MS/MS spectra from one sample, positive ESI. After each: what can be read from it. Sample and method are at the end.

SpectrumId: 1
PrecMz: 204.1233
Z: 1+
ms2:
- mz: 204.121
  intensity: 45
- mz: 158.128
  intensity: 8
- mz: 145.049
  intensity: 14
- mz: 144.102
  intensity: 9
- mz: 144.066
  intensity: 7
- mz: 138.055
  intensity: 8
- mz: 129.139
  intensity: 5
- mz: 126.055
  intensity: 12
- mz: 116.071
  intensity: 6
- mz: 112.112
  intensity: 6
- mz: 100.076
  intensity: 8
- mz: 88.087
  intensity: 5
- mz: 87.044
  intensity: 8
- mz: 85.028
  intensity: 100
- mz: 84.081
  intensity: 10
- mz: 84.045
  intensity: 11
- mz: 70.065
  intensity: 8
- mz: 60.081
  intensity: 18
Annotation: The ion is C9H18NO4+. Retention 0.3 min.
Peak assignments: 60.081 C3H10N+ (C6H8O4 lost) | 70.065 C4H8N+ (C5H10O4 lost) | 84.045 C4H6NO+ (C5H12O3 lost) | 84.081 C5H10N+ (C4H8O4 lost) | 85.028 C4H5O2+ (C5H13NO2 lost) | 87.044 C4H7O2+ (C5H11NO2 lost) | 100.076 C5H10NO+ (C4H8O3 lost) | 112.112 C7H14N+ (C2H4O4 lost) | 116.071 C5H10NO2+ (C4H8O2 lost) | 126.055 C6H8NO2+ (C3H10O2 lost) | 138.055 C7H8NO2+ (C2H10O2 lost) | 144.066 C6H10NO3+ (C3H8O lost) | 144.102 C7H14NO2+ (C2H4O2 lost) | 145.049 C6H9O4+ (C3H9N lost) | 204.121 C9H18NO4+ (precursor)

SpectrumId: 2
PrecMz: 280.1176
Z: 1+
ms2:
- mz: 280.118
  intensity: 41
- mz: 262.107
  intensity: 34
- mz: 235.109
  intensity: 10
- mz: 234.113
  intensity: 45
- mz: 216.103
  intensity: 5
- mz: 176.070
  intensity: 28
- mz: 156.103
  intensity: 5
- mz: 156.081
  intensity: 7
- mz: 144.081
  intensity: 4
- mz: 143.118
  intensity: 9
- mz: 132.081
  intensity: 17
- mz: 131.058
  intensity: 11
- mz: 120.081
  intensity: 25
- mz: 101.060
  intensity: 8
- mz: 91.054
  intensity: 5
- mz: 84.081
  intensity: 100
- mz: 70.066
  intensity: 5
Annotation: The ion is C14H18NO5+. Retention 0.5 min.
Peak assignments: 70.066 C4H8N+ | 84.081 C5H10N+ (C9H8O5 lost) | 91.054 C7H7+ (C7H11NO5 lost) | 101.060 C5H9O2+ (C9H9NO3 lost) | 120.081 C8H10N+ (C6H8O5 lost) | 132.081 C9H10N+ (C5H8O5 lost) | 144.081 C10H10N+ (C4H8O5 lost) | 156.081 C11H10N+ (C3H8O5 lost) | 156.103 C8H14NO2+ (C6H4O3 lost) | 176.070 C10H10NO2+ (C4H8O3 lost) | 216.103 C13H14NO2+ (CH2O2 + H2O lost) | 234.113 C13H16NO3+ (CH2O2 lost) | 262.107 C14H16NO4+ (H2O lost) | 280.118 C14H18NO5+ (precursor)

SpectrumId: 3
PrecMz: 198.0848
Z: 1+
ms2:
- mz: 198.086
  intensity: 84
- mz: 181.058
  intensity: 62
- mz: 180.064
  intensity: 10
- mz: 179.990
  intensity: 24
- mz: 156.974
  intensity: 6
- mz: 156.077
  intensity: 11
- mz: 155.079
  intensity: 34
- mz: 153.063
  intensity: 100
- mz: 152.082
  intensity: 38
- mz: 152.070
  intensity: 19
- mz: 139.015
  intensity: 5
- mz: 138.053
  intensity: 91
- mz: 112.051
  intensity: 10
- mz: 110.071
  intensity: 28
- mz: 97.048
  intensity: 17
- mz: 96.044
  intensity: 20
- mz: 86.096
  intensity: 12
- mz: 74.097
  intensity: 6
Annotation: C6H13N3O3, [M+Na]+: Citrulline or an isomer (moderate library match). NC(=O)NCCCC(N)C(=O)O. Compound class: Organic acids and derivatives > Carboxylic acids and derivatives. Retention 0.3 min.
Peak assignments: 138.053 C5H9NNaO2+ (CH4N2O lost) | 153.063 C5H10N2NaO2+ (CH3NO lost) | 155.079 C5H12N2NaO2+ (HNCO lost) | 181.058 C6H10N2NaO3+ (NH3 lost) | 198.086 C6H13N3NaO3+ (precursor)

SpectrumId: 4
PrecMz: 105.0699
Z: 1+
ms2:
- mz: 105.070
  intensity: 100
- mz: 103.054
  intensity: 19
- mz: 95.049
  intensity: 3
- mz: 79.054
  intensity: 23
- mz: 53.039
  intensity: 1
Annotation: The ion is C8H9+. Retention 0.6 min.
Peak assignments: 53.039 C4H5+ (C4H4 lost) | 79.054 C6H7+ (C2H2 lost) | 105.070 C8H9+ (precursor)

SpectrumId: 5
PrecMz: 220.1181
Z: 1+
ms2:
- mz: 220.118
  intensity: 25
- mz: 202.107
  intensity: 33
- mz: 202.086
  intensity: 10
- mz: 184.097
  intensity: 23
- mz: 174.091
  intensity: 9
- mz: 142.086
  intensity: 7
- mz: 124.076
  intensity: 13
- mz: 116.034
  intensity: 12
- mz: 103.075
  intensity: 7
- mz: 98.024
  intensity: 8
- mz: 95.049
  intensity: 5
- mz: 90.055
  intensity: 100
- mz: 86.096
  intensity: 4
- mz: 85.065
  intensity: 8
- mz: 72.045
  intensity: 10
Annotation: [M+H]+, C9H17NO5, CC(C)(CO)C(O)C(=O)NCCC(=O)O, pantothenic acid [level 2] No standard was run, so an isomer is possible. Class: Organic oxygen compounds / Organooxygen compounds. Retention 0.5 min.
Peak assignments: 72.045 C3H6NO+ (C6H12O4 lost) | 85.065 C5H9O+ (C4H9NO4 lost) | 86.096 C5H12N+ (C4H6O5 lost) | 90.055 C3H8NO2+ (C6H10O3 lost) | 95.049 C6H7O+ (C3H11NO4 lost) | 98.024 C4H4NO2+ (C5H14O3 lost) | 103.075 C5H11O2+ (piece *C(O)C(C)(C)CO) | 116.034 C4H6NO3+ (piece *C(=O)NCCC(=O)O) | 124.076 C7H10NO+ (C2H8O4 lost) | 142.086 C7H12NO2+ (C2H6O3 lost) | 184.097 C9H14NO3+ (2 H2O lost) | 202.107 C9H16NO4+ (H2O lost) | 220.118 C9H18NO5+ (precursor)

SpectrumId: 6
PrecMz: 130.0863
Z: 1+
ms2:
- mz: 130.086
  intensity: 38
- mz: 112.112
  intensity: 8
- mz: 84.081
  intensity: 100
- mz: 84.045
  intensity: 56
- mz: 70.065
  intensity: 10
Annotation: The ion is C6H12NO2+. Class: Carboxylic acids and derivatives. Retention 0.2 min.
Peak assignments: 70.065 C4H8N+ (C2H4O2 lost) | 84.045 C4H6NO+ (C2H6O lost) | 84.081 C5H10N+ (CH2O2 lost) | 130.086 C6H12NO2+ (precursor)

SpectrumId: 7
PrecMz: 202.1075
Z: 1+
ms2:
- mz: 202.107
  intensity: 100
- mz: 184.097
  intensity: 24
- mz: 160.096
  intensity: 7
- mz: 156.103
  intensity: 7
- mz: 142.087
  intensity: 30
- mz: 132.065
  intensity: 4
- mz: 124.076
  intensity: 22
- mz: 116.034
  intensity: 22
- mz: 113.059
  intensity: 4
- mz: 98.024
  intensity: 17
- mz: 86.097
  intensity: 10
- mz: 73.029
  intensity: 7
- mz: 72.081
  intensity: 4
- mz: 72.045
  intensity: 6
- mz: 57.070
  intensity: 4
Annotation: The ion is C9H16NO4+. Class: Organooxygen compounds. Retention 0.6 min.
Peak assignments: 57.070 C4H9+ (C5H7NO4 lost) | 72.045 C3H6NO+ (C6H10O3 lost) | 72.081 C4H10N+ (C5H6O4 lost) | 73.029 C3H5O2+ (C6H11NO2 lost) | 86.097 C5H12N+ (C4H4O4 lost) | 98.024 C4H4NO2+ (C5H12O2 lost) | 113.059 C6H9O2+ (C3H7NO2 lost) | 116.034 C4H6NO3+ (C5H10O lost) | 124.076 C7H10NO+ (C2H6O3 lost) | 132.065 C5H10NO3+ (C4H6O lost) | 142.087 C7H12NO2+ (C2H4O2 lost) | 156.103 C8H14NO2+ (CH2O2 lost) | 160.096 C7H14NO3+ (C2H2O lost) | 184.097 C9H14NO3+ (H2O lost) | 202.107 C9H16NO4+ (precursor)

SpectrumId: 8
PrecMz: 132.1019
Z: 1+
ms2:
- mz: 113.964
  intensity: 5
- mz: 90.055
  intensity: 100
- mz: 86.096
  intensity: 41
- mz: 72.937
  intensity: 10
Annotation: C6H14NO2+; most likely C6H13NO2 as [M+H]+. No structure assigned. Class: Carboxylic acids and derivatives. Retention 0.4 min.
Ranked candidates for C6H13NO2 [M+H]+: 2-(propan-2-ylamino)propanoic acid, CC(C)NC(C)C(=O)O (26%) | Leucine, CC(C)CC(N)C(=O)O (7%) | none of these (67%)
Peak assignments: 86.096 C5H12N+ (CH2O2 lost) | 90.055 C3H8NO2+ (C3H6 lost)

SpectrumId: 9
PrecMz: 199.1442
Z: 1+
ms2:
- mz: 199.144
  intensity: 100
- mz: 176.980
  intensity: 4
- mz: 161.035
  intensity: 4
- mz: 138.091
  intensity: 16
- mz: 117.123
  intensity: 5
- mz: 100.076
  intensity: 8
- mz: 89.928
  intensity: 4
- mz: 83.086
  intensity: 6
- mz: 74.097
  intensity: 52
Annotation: The ion is C10H19N2O2+. Retention 0.8 min.
Peak assignments: 74.097 C4H12N+ (C6H7NO2 lost) | 83.086 C6H11+ (C4H8N2O2 lost) | 100.076 C5H10NO+ (C5H9NO lost) | 138.091 C8H12NO+ (C2H7NO lost) | 199.144 C10H19N2O2+ (precursor)

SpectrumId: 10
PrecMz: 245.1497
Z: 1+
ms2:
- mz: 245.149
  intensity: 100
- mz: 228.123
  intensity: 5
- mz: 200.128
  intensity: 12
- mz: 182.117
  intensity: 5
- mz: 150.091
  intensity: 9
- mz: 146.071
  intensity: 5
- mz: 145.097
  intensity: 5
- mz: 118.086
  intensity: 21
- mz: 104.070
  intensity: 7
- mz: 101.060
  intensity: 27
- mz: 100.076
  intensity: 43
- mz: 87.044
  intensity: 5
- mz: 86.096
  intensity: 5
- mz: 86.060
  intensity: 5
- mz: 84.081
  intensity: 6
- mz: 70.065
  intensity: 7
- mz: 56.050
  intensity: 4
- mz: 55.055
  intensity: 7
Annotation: The ion is C11H21N2O4+. Class: Carboxylic acids and derivatives. Retention 0.5 min.
Peak assignments: 55.055 C4H7+ (C7H14N2O4 lost) | 56.050 C3H6N+ (C8H15NO4 lost) | 70.065 C4H8N+ (C7H13NO4 lost) | 84.081 C5H10N+ (C6H11NO4 lost) | 86.060 C4H8NO+ (C7H13NO3 lost) | 86.096 C5H12N+ (C6H9NO4 lost) | 87.044 C4H7O2+ (C7H14N2O2 lost) | 100.076 C5H10NO+ (C6H11NO3 lost) | 101.060 C5H9O2+ (C6H12N2O2 lost) | 104.070 C4H10NO2+ (C7H11NO2 lost) | 118.086 C5H12NO2+ (C6H9NO2 lost) | 145.097 C6H13N2O2+ (C5H8O2 lost) | 150.091 C9H12NO+ (C2H9NO3 lost) | 182.117 C10H16NO2+ (CH5NO2 lost) | 200.128 C10H18NO3+ (CH3NO lost) | 228.123 C11H18NO4+ (NH3 lost) | 245.149 C11H21N2O4+ (precursor)

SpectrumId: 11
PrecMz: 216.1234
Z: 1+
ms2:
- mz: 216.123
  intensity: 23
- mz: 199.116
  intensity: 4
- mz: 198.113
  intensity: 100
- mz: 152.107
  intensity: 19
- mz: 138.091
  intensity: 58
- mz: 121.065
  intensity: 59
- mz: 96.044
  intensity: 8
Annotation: C10H18NO4+; most likely C10H17NO4 as [M+H]+. No structure assigned. Retention 0.6 min.
Peak assignments: 96.044 C5H6NO+ (C5H12O3 lost) | 121.065 C8H9O+ (C2H9NO3 lost) | 138.091 C8H12NO+ (C2H6O3 lost) | 152.107 C9H14NO+ (CH2O2 + H2O lost) | 198.113 C10H16NO3+ (H2O lost) | 216.123 C10H18NO4+ (precursor)

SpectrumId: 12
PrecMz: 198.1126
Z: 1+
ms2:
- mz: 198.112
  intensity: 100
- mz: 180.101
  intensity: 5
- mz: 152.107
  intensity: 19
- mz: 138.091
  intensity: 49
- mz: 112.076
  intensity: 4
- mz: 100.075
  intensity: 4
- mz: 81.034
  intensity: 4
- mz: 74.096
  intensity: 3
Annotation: The ion is C10H16NO3+. Retention 0.6 min.
Peak assignments: 74.096 C4H12N+ (C6H4O3 lost) | 81.034 C5H5O+ (C5H11NO2 lost) | 100.075 C5H10NO+ (C5H6O2 lost) | 112.076 C6H10NO+ (C4H6O2 lost) | 138.091 C8H12NO+ (C2H4O2 lost) | 152.107 C9H14NO+ (CH2O2 lost) | 180.101 C10H14NO2+ (H2O lost) | 198.112 C10H16NO3+ (precursor)

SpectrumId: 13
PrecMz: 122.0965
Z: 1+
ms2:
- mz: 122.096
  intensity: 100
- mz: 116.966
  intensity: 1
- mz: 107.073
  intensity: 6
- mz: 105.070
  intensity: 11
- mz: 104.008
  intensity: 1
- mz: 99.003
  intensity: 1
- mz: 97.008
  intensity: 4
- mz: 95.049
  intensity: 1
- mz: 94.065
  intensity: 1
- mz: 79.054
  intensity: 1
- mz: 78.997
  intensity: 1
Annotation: The ion is C8H12N+. Class: Benzene and substituted derivatives. Retention 0.6 min.
Ranked candidates for C8H11N [M+H]+: 2,6-Xylidine, Cc1cccc(C)c1N (12%) | none of these (88%)
Peak assignments: 79.054 C6H7+ (C2H5N lost) | 94.065 C6H8N+ (C2H4 lost) | 105.070 C8H9+ (NH3 lost) | 107.073 C7H9N+• | 122.096 C8H12N+ (precursor)

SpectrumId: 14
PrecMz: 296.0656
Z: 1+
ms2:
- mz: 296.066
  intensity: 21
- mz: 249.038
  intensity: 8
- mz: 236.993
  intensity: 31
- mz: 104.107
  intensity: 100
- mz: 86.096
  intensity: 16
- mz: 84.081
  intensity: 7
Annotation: [M+K]+ of C8H20NO6P: Glycero-3-phosphocholine, C[N+](C)(C)CCOP(=O)([O-])OCC(O)CO. Class: Glycerophospholipids. Retention 0.3 min.
Ranked candidates for C8H20NO6P [M+K]+: Glycero-3-phosphocholine, C[N+](C)(C)CCOP(=O)([O-])OCC(O)CO (94%) | none of these (6%)
Peak assignments: 84.081 C5H10N+ | 86.096 C5H12N+ | 104.107 C5H14NO+ choline | 236.993 C5H11KO6P+ (piece *CCOP(=O)([O-])OCC(O)CO) | 296.066 C8H20KNO6P+ (precursor)

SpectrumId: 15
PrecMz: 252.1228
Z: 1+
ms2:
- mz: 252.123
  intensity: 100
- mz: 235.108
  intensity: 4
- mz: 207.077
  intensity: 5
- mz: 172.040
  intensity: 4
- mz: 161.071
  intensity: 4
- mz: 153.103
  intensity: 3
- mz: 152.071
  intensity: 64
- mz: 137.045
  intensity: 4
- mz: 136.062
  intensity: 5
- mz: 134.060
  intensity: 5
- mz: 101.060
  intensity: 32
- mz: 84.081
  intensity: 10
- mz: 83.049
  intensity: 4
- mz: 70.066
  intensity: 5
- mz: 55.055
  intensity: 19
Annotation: The ion is C13H18NO4+. Retention 0.4 min.
Peak assignments: 55.055 C4H7+ (C9H11NO4 lost) | 70.066 C4H8N+ (C9H10O4 lost) | 83.049 C5H7O+ (C8H11NO3 lost) | 84.081 C5H10N+ (C8H8O4 lost) | 101.060 C5H9O2+ (C8H9NO2 lost) | 134.060 C8H8NO+ (C5H10O3 lost) | 152.071 C8H10NO2+ (C5H8O2 lost) | 172.040 C10H6NO2+ (C3H12O2 lost) | 252.123 C13H18NO4+ (precursor)

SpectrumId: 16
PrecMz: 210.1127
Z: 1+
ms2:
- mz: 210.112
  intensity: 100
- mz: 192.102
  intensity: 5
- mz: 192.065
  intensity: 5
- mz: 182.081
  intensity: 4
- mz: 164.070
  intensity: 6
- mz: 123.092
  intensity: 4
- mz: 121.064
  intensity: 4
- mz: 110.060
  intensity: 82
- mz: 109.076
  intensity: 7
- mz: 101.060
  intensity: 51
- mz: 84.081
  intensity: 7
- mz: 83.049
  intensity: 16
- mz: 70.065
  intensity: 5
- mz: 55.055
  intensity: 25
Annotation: The ion is C11H16NO3+. Retention 0.5 min.
Ranked candidates for C11H15NO3 [M+H]+: 5-(4-methyl-2-oxo-1-pyridinyl)pentanoic acid, Cc1ccn(CCCCC(=O)O)c(=O)c1 (6%) | 5-(3-methyl-2-oxo-1-pyridinyl)pentanoic acid, Cc1cccn(CCCCC(=O)O)c1=O (4%) | none of these (90%)
Peak assignments: 55.055 C4H7+ (C7H9NO3 lost) | 70.065 C4H8N+ (C7H8O3 lost) | 83.049 C5H7O+ (C6H9NO2 lost) | 84.081 C5H10N+ (C6H6O3 lost) | 101.060 C5H9O2+ (C6H7NO lost) | 110.060 C6H8NO+ (C5H8O2 lost) | 121.064 C8H9O+ (C3H7NO2 lost) | 164.070 C9H10NO2+ (C2H6O lost) | 182.081 C9H12NO3+ (C2H4 lost) | 192.102 C11H14NO2+ (H2O lost) | 210.112 C11H16NO3+ (precursor)

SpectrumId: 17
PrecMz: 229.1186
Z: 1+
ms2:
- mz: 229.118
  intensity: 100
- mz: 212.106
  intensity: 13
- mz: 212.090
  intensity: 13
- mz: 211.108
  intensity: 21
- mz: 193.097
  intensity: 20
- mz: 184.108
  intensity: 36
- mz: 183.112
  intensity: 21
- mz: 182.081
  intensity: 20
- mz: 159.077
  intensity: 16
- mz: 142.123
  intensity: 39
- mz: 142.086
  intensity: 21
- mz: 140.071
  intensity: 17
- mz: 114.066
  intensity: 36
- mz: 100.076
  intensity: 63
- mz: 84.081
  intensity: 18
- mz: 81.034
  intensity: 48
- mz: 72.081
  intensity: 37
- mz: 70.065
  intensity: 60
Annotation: The ion is C10H17N2O4+. Retention 0.4 min.
Peak assignments: 70.065 C4H8N+ (C6H9NO4 lost) | 72.081 C4H10N+ (C6H7NO4 lost) | 81.034 C5H5O+ (C5H12N2O3 lost) | 84.081 C5H10N+ (C5H7NO4 lost) | 100.076 C5H10NO+ (C5H7NO3 lost) | 140.071 C7H10NO2+ (C3H7NO2 lost) | 142.086 C7H12NO2+ (C3H5NO2 lost) | 142.123 C8H16NO+ (C2HNO3 lost) | 159.077 C6H11N2O3+ (C4H6O lost) | 182.081 C9H12NO3+ (CH5NO lost) | 193.097 C10H13N2O2+ (2 H2O lost) | 211.108 C10H15N2O3+ (H2O lost) | 229.118 C10H17N2O4+ (precursor)

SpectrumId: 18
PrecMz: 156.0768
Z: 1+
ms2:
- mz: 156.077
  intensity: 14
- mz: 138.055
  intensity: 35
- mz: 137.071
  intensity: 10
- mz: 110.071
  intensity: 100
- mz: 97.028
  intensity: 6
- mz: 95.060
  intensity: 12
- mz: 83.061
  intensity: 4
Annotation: [M+H]+ of C6H9N3O2: histidine, NC(Cc1c[nH]cn1)C(=O)O. Class: Carboxylic acids and derivatives. Retention 0.3 min.
Ranked candidates for C6H9N3O2 [M+H]+: histidine, NC(Cc1c[nH]cn1)C(=O)O (94%) | none of these (6%)
Peak assignments: 83.061 C4H7N2+ (piece *Cc1c[nH]cn1) | 95.060 C5H7N2+ (CH3NO2 lost) | 97.028 C5H5O2+ (CH5N3 lost) | 110.071 C5H8N3+ histidine immonium | 156.077 C6H10N3O2+ (precursor)

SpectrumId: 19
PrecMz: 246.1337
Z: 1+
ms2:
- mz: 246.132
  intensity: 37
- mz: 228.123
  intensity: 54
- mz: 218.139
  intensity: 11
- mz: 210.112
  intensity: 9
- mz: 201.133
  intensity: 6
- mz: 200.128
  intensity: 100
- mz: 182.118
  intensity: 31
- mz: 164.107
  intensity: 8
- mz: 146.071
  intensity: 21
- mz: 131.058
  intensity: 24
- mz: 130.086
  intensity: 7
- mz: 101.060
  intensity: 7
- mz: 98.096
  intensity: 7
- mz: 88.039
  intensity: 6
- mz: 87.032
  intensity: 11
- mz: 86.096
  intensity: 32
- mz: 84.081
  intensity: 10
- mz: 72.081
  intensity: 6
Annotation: The ion is C11H20NO5+. Class: Carboxylic acids and derivatives. Retention 0.4 min.
Peak assignments: 72.081 C4H10N+ (C7H10O5 lost) | 84.081 C5H10N+ (C6H10O5 lost) | 86.096 C5H12N+ (C6H8O5 lost) | 88.039 C3H6NO2+ (C8H14O3 lost) | 98.096 C6H12N+ (C5H8O5 lost) | 101.060 C5H9O2+ (C6H11NO3 lost) | 130.086 C6H12NO2+ (C5H8O3 lost) | 164.107 C10H14NO+ (CH6O4 lost) | 182.118 C10H16NO2+ (CH2O2 + H2O lost) | 200.128 C10H18NO3+ (CH2O2 lost) | 210.112 C11H16NO3+ (2 H2O lost) | 218.139 C10H20NO4+ (CO lost) | 228.123 C11H18NO4+ (H2O lost) | 246.132 C11H20NO5+ (precursor)

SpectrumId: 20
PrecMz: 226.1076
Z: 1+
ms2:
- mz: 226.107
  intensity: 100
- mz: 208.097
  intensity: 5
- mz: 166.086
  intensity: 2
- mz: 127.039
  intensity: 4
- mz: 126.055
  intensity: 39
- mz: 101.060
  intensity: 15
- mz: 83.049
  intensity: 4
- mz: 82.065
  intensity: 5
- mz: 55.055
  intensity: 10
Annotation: C11H16NO4+; most likely C11H15NO4 as [M+H]+. No structure assigned. Retention 0.7 min.
Ranked candidates for C11H15NO4 [M+H]+: 5-(3-hydroxy-2-methyl-4-oxo-1-pyridinyl)pentanoic acid, Cc1c(O)c(=O)ccn1CCCCC(=O)O (17%) | Cc1cc(O)cc(=O)n1CCCCC(=O)O (in silico) (6%) | none of these (77%)
Peak assignments: 55.055 C4H7+ (C7H9NO4 lost) | 82.065 C5H8N+ (C6H8O4 lost) | 83.049 C5H7O+ (C6H9NO3 lost) | 101.060 C5H9O2+ (C6H7NO2 lost) | 126.055 C6H8NO2+ (C5H8O2 lost) | 127.039 C6H7O3+ (C5H9NO lost) | 166.086 C9H12NO2+ (C2H4O2 lost) | 208.097 C11H14NO3+ (H2O lost) | 226.107 C11H16NO4+ (precursor)

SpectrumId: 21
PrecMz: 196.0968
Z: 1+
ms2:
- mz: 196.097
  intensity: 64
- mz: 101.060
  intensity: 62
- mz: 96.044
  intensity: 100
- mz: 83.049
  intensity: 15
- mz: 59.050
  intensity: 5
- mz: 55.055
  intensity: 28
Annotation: The ion is C10H14NO3+. Retention 0.4 min.
Peak assignments: 55.055 C4H7+ (C6H7NO3 lost) | 59.050 C3H7O+ (C7H7NO2 lost) | 83.049 C5H7O+ (C5H7NO2 lost) | 96.044 C5H6NO+ (C5H8O2 lost) | 101.060 C5H9O2+ (C5H5NO lost) | 196.097 C10H14NO3+ (precursor)

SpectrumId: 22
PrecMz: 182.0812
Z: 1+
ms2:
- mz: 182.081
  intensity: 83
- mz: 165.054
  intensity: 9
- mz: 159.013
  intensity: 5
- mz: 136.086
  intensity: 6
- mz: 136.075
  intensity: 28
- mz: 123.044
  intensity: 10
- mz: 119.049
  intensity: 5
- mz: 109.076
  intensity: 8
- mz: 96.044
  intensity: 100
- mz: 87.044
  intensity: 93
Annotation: The ion is C9H12NO3+. Retention 0.3 min.
Ranked candidates for C9H11NO3 [M+H]+: 4-(4-oxo-1-pyridinyl)butanoic acid, O=C(O)CCCn1ccc(=O)cc1 (6%) | 4-(2-oxo-1-pyridinyl)butanoic acid, O=C(O)CCCn1ccccc1=O (4%) | O=C([O-])CCC[n+]1cccc(O)c1 (in silico) (4%) | none of these (86%)
Peak assignments: 87.044 C4H7O2+ (C5H5NO lost) | 96.044 C5H6NO+ (C4H6O2 lost) | 119.049 C8H7O+ (CH5NO2 lost) | 123.044 C7H7O2+ (C2H5NO lost) | 136.075 C8H10NO+ (CH2O2 lost) | 165.054 C9H9O3+ (NH3 lost) | 182.081 C9H12NO3+ (precursor)

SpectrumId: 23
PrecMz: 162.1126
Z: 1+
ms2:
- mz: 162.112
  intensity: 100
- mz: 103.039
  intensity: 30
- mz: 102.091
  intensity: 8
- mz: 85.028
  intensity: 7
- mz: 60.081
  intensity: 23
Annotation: The ion is C7H16NO3+. Retention 0.3 min.
Peak assignments: 60.081 C3H10N+ (C4H6O3 lost) | 85.028 C4H5O2+ (C3H11NO lost) | 102.091 C5H12NO+ (C2H4O2 lost) | 103.039 C4H7O3+ (C3H9N lost) | 162.112 C7H16NO3+ (precursor)

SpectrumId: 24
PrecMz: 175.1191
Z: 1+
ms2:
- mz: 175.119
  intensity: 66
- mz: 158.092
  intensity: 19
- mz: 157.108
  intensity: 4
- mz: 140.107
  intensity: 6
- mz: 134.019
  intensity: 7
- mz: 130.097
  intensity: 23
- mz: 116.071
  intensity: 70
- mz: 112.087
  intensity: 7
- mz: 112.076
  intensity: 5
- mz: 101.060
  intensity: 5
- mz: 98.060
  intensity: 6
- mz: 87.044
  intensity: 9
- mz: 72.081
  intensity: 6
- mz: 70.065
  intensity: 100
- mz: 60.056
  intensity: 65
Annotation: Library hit: Arginine; C6H14N4O2; [M+H]+; N=C(N)NCCCC(N)C(=O)O. No standard was run, so an isomer is possible. Compound class: Carboxylic acids and derivatives. Retention 0.3 min.
Peak assignments: 70.065 C4H8N+ (C2H7N3O2 lost) | 72.081 C4H10N+ (C2H5N3O2 lost) | 98.060 C5H8NO+ (CH7N3O lost) | 112.087 C5H10N3+ (CH5NO2 lost) | 116.071 C5H10NO2+ (piece *CCCC(N)C(=O)O) | 130.097 C5H12N3O+ (CH3NO lost) | 157.108 C6H13N4O+ (H2O lost) | 158.092 C6H12N3O2+ (NH3 lost) | 175.119 C6H15N4O2+ (precursor)

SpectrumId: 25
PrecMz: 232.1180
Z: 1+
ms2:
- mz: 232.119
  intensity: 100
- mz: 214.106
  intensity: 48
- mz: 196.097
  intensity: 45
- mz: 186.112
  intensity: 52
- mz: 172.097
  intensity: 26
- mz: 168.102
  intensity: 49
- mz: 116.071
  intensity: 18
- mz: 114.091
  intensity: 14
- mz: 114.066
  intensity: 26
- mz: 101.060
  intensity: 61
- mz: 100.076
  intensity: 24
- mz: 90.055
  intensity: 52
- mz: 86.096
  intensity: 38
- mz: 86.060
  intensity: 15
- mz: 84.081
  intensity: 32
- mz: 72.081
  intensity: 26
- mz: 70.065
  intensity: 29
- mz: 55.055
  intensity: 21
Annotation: C10H18NO5+; most likely C10H17NO5 as [M+H]+. No structure assigned. Retention 0.4 min.
Peak assignments: 55.055 C4H7+ (C6H11NO5 lost) | 70.065 C4H8N+ (C6H10O5 lost) | 72.081 C4H10N+ (C6H8O5 lost) | 84.081 C5H10N+ (C5H8O5 lost) | 86.060 C4H8NO+ (C6H10O4 lost) | 86.096 C5H12N+ (C5H6O5 lost) | 90.055 C3H8NO2+ (C7H10O3 lost) | 100.076 C5H10NO+ (C5H8O4 lost) | 101.060 C5H9O2+ (C5H9NO3 lost) | 114.091 C6H12NO+ (C4H6O4 lost) | 116.071 C5H10NO2+ (C5H8O3 lost) | 168.102 C9H14NO2+ (CH2O2 + H2O lost) | 172.097 C8H14NO3+ (C2H4O2 lost) | 186.112 C9H16NO3+ (CH2O2 lost) | 196.097 C10H14NO3+ (2 H2O lost) | 232.119 C10H18NO5+ (precursor)

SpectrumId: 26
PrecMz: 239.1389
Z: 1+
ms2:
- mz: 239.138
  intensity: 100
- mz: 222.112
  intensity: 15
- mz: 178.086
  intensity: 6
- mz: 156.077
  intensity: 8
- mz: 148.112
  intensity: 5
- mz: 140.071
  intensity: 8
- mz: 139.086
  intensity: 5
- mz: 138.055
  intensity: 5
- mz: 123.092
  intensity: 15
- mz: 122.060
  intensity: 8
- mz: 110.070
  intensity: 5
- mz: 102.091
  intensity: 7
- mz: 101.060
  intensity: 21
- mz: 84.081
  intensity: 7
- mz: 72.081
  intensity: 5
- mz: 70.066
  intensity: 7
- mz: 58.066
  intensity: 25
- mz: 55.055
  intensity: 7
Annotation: The ion is C12H19N2O3+. Retention 0.5 min.
Peak assignments: 55.055 C4H7+ (C8H12N2O3 lost) | 58.066 C3H8N+ (C9H11NO3 lost) | 70.066 C4H8N+ (C8H11NO3 lost) | 72.081 C4H10N+ (C8H9NO3 lost) | 84.081 C5H10N+ (C7H9NO3 lost) | 101.060 C5H9O2+ (C7H10N2O lost) | 102.091 C5H12NO+ (C7H7NO2 lost) | 122.060 C7H8NO+ (C5H11NO2 lost) | 123.092 C7H11N2+ (C5H8O3 lost) | 138.055 C7H8NO2+ (C5H11NO lost) | 139.086 C7H11N2O+ (C5H8O2 lost) | 140.071 C7H10NO2+ (C5H9NO lost) | 148.112 C10H14N+ (C2H5NO3 lost) | 178.086 C10H12NO2+ (C2H7NO lost) | 222.112 C12H16NO3+ (NH3 lost) | 239.138 C12H19N2O3+ (precursor)

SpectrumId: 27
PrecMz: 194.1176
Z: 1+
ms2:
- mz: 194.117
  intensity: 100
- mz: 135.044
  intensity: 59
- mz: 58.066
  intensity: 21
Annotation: C11H16NO2+; most likely C11H15NO2 as [M+H]+. No structure assigned. Retention 0.9 min.
Ranked candidates for C11H15NO2 [M+H]+: 1,3-Benzodioxolylbutanamine, CCC(N)Cc1ccc2c(c1)OCO2 (12%) | 3-[[ethyl(methyl)amino]methyl]benzoic acid, CCN(C)Cc1cccc(C(=O)O)c1 (5%) | none of these (83%)
Peak assignments: 58.066 C3H8N+ (C8H8O2 lost) | 135.044 C8H7O2+ (C3H9N lost) | 194.117 C11H16NO2+ (precursor)

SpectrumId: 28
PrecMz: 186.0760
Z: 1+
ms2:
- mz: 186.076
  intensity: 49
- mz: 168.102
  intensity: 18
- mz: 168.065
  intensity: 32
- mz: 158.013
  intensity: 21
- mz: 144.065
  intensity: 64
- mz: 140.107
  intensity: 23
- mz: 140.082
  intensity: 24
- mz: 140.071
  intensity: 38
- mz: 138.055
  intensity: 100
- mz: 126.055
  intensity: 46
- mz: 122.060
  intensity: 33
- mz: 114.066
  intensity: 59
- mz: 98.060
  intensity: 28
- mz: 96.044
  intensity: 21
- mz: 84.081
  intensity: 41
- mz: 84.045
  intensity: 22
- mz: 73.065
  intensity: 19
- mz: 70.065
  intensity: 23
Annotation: The ion is C8H12NO4+. Retention 0.3 min.
Ranked candidates: N-acetylglucosamine, CC(=O)NC1C(O)OC(CO)C(O)C1O as [M+H-2H2O]+ (28%) | CC(=O)NC1=CC(O)C(CO)OC1O as [M+H-H2O]+ (7%) | CC(=O)NC1C2OCC(O2)C(O)C1O as [M+H-H2O]+ (6%) | N-Acetyl-D-Mannosamine, CC(=O)NC(C=O)C(O)C(O)C(O)CO as [M+H-2H2O]+ (5%) | CC(=O)NC1C(O)OC2COC1C2O as [M+H-H2O]+ (3%) | none of these (51%)
Peak assignments: 70.065 C4H8N+ (C4H4O4 lost) | 73.065 C4H9O+ (C4H3NO3 lost) | 84.045 C4H6NO+ (C4H6O3 lost) | 84.081 C5H10N+ (C3H2O4 lost) | 96.044 C5H6NO+ (C3H6O3 lost) | 98.060 C5H8NO+ (C3H4O3 lost) | 122.060 C7H8NO+ (CH2O2 + H2O lost) | 126.055 C6H8NO2+ (C2H4O2 lost) | 138.055 C7H8NO2+ (CH4O2 lost) | 140.071 C7H10NO2+ (CH2O2 lost) | 144.065 C6H10NO3+ (C2H2O lost) | 168.065 C8H10NO3+ (H2O lost) | 186.076 C8H12NO4+ (precursor)

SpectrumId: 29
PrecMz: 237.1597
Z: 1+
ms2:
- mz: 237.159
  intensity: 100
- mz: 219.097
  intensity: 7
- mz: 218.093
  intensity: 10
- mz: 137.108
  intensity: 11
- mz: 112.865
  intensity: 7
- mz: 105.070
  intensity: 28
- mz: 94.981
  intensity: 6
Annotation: The ion is C13H21N2O2+. Retention 1.0 min.
Peak assignments: 105.070 C8H9+ (C5H12N2O2 lost) | 137.108 C8H13N2+ (C5H8O2 lost) | 237.159 C13H21N2O2+ (precursor)

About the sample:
Sample origin: Rattus norvegicus
Instrument: Q Exactive
Study design: Rat cecum samples from two sites (MI and NY) were profiled by untargeted metabolomics as part of a study mapping gene-microbiome interactions and their effect on the microbiome and metabolome. Samples are run in plates together with blanks, washes and standard mixes.
Sample metadata: setting: site MI; material: cecum; extract: 50% MeOH; method: C18 reverse phase, positive mode, Q Exactive
Data set: CMI - SEED - Cecum Metabolomics
MassIVE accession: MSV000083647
